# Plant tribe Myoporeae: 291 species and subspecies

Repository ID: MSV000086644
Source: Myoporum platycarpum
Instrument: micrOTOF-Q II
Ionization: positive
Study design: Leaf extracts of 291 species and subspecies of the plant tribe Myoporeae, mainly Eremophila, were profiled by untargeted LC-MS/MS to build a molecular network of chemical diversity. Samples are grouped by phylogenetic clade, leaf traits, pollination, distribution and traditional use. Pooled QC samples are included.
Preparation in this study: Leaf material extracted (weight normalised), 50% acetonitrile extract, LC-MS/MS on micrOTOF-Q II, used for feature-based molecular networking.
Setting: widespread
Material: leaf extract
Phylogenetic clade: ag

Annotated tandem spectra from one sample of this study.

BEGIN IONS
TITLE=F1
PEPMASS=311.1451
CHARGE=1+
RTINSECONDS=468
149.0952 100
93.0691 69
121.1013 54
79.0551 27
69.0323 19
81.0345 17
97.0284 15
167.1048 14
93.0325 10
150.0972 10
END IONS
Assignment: Composition C16H23O6+; not identified further.
Structure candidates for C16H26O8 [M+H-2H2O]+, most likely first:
CC(C)(O)C1CC=C(C(=O)OCC(O)C(O)C(O)C(O)C=O)CC1: 0.09
Eucalmaidin a, CC(C)(O)C1CC=C(C(=O)OCC2OC(O)C(O)C(O)C2O)CC1: 0.05
other: 0.86
Peak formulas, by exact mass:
m/z 167.1048 C10H15O2+ loss of C6H8O4
m/z 149.0952 C10H13O+ loss of C6H10O5
m/z 121.1013 C9H13+ loss of C7H10O6
m/z 97.0284 C5H5O2+
m/z 93.0691 C7H9+
m/z 93.0325 C6H5O+
m/z 81.0345 C5H5O+
m/z 79.0551 C6H7+
m/z 69.0323 C4H5O+

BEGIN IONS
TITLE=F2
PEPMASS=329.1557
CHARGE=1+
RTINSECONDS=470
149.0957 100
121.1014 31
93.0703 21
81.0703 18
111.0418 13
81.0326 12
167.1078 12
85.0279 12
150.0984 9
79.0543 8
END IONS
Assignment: Composition C16H25O7+; not identified further.
Peak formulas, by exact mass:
m/z 167.1078 C10H15O2+ loss of C6H10O5
m/z 149.0957 C10H13O+ loss of C6H12O6
m/z 121.1014 C9H13+
m/z 93.0703 C7H9+
m/z 85.0279 C4H5O2+
m/z 81.0703 C6H9+
m/z 81.0326 C5H5O+
m/z 79.0543 C6H7+

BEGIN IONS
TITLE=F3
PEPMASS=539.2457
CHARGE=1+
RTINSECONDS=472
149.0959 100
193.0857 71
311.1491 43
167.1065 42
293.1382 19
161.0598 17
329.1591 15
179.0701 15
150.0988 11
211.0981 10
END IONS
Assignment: Composition C27H39O11+; not identified further.
Peak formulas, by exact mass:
m/z 329.1591 C16H25O7+
m/z 311.1491 C16H23O6+
m/z 293.1382 C16H21O5+
m/z 211.0981 C11H15O4+
m/z 193.0857 C11H13O3+
m/z 179.0701 C10H11O3+
m/z 167.1065 C10H15O2+
m/z 161.0598 C10H9O2+
m/z 149.0959 C10H13O+

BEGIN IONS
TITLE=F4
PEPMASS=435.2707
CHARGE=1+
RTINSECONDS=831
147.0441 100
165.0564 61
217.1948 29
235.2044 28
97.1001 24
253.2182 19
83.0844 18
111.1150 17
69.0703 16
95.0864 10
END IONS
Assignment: Ion C25H39O6+, likely [M+H]+ of C25H38O6; structure open.
Peak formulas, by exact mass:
m/z 253.2182 C16H29O2+ loss of C9H10O4
m/z 235.2044 C16H27O+
m/z 217.1948 C16H25+
m/z 165.0564 C9H9O3+
m/z 147.0441 C9H7O2+
m/z 111.1150 C8H15+
m/z 97.1001 C7H13+
m/z 95.0864 C7H11+
m/z 83.0844 C6H11+
m/z 69.0703 C5H9+
